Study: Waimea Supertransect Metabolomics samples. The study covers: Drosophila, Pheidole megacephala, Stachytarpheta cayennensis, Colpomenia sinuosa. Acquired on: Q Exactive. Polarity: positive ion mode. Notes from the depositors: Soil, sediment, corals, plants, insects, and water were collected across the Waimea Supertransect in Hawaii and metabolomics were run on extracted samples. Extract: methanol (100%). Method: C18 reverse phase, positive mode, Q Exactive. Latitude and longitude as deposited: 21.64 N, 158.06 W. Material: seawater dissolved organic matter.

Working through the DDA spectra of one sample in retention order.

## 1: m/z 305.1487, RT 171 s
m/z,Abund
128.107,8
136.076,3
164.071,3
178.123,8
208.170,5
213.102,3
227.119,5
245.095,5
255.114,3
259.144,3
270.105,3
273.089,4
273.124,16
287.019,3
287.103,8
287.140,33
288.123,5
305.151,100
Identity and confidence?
Ion formula C16H21N2O4+; adduct and structure open.
Fragment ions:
  128.107: C7H14NO+
  136.076: C8H10NO+
  164.071: C9H10NO2+
  178.123: C11H16NO+
  213.102: C13H13N2O+
  227.119: C14H15N2O+
  255.114: C15H15N2O2+
  259.144: C15H19N2O2+
  273.124: C15H17N2O3+
  287.140: C16H19N2O3+
  288.123: C16H18NO4+
  305.151: C16H21N2O4+ (precursor)

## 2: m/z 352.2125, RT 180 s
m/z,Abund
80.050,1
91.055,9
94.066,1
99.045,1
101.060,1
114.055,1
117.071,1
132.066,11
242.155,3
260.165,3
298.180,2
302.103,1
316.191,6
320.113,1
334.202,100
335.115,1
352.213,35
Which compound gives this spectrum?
C19H30NO5+; most likely C19H29NO5 as [M+H]+. No structure assigned.
Fragment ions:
  91.055: C7H7+
  132.066: C5H10NO3+
  316.191: C19H26NO3+
  334.202: C19H28NO4+
  352.213: C19H30NO5+ (precursor)

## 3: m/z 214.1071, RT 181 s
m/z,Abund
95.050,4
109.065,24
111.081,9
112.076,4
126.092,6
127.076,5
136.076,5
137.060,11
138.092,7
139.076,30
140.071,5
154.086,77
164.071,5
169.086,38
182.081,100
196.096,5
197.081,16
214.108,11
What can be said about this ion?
Ion formula C10H16NO4+; adduct and structure open.
Fragment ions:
  95.050: C6H7O+
  109.065: C7H9O+
  111.081: C7H11O+
  126.092: C7H12NO+
  127.076: C7H11O2+
  136.076: C8H10NO+
  137.060: C8H9O2+
  138.092: C8H12NO+
  139.076: C8H11O2+
  140.071: C7H10NO2+
  154.086: C8H12NO2+
  164.071: C9H10NO2+
  169.086: C9H13O3+
  182.081: C9H12NO3+
  197.081: C10H13O4+
  214.108: C10H16NO4+ (precursor)

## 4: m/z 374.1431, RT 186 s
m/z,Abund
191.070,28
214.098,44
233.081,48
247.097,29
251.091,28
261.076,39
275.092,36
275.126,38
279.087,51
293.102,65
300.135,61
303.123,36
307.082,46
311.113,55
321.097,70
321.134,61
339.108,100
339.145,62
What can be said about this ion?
C16H24NO9+; most likely C16H20O9 as [M+NH4]+. No structure assigned.
Fragment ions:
  191.070: C11H11O3+
  233.081: C13H13O4+
  247.097: C14H15O4+
  251.091: C13H15O5+
  261.076: C14H13O5+
  275.092: C15H15O5+
  279.087: C14H15O6+
  293.102: C15H17O6+
  307.082: C15H15O7+
  311.113: C15H19O7+
  321.097: C16H17O7+
  339.108: C16H19O8+

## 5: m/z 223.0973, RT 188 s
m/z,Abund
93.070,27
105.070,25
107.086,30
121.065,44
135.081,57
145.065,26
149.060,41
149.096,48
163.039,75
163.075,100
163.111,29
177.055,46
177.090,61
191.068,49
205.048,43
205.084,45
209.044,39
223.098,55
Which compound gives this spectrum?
Ion formula C12H15O4+; adduct and structure open.
Fragment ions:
  93.070: C7H9+
  105.070: C8H9+
  107.086: C8H11+
  121.065: C8H9O+
  135.081: C9H11O+
  145.065: C10H9O+
  149.060: C9H9O2+
  149.096: C10H13O+
  163.039: C9H7O3+
  163.075: C10H11O2+
  177.055: C10H9O3+
  223.098: C12H15O4+ (precursor)

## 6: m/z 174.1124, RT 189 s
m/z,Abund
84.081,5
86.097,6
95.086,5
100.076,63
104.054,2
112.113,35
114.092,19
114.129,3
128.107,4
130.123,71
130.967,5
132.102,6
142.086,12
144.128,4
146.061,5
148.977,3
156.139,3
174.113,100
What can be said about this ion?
Ion formula C8H16NO3+; adduct and structure open. May be an in-source fragment.
Fragment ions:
  84.081: C5H10N+
  86.097: C5H12N+
  95.086: C7H11+
  100.076: C5H10NO+
  112.113: C7H14N+
  114.092: C6H12NO+
  128.107: C7H14NO+
  130.123: C7H16NO+
  132.102: C6H14NO2+
  142.086: C7H12NO2+
  174.113: C8H16NO3+ (precursor)

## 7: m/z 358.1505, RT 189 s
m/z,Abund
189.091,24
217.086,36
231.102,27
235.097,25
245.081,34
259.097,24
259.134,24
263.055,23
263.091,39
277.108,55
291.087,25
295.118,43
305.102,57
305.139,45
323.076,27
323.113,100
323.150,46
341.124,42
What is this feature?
C16H24NO8+; most likely C16H20O8 as [M+NH4]+. No structure assigned.
Fragment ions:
  189.091: C12H13O2+
  217.086: C13H13O3+
  231.102: C14H15O3+
  235.097: C13H15O4+
  245.081: C14H13O4+
  259.097: C15H15O4+
  263.055: C13H11O6+
  263.091: C14H15O5+
  277.108: C15H17O5+
  291.087: C15H15O6+
  295.118: C15H19O6+
  305.102: C16H17O6+
  323.113: C16H19O7+
  341.124: C16H21O8+

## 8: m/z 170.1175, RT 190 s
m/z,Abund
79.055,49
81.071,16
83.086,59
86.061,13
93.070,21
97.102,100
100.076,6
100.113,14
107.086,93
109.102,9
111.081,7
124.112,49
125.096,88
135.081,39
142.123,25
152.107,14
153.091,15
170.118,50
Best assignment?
Ion formula C9H16NO2+; adduct and structure open.
Fragment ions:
  79.055: C6H7+
  81.071: C6H9+
  83.086: C6H11+
  86.061: C4H8NO+
  93.070: C7H9+
  97.102: C7H13+
  100.076: C5H10NO+
  100.113: C6H14N+
  107.086: C8H11+
  109.102: C8H13+
  111.081: C7H11O+
  124.112: C8H14N+
  125.096: C8H13O+
  135.081: C9H11O+
  142.123: C8H16NO+
  152.107: C9H14NO+
  153.091: C9H13O2+
  170.118: C9H16NO2+ (precursor)
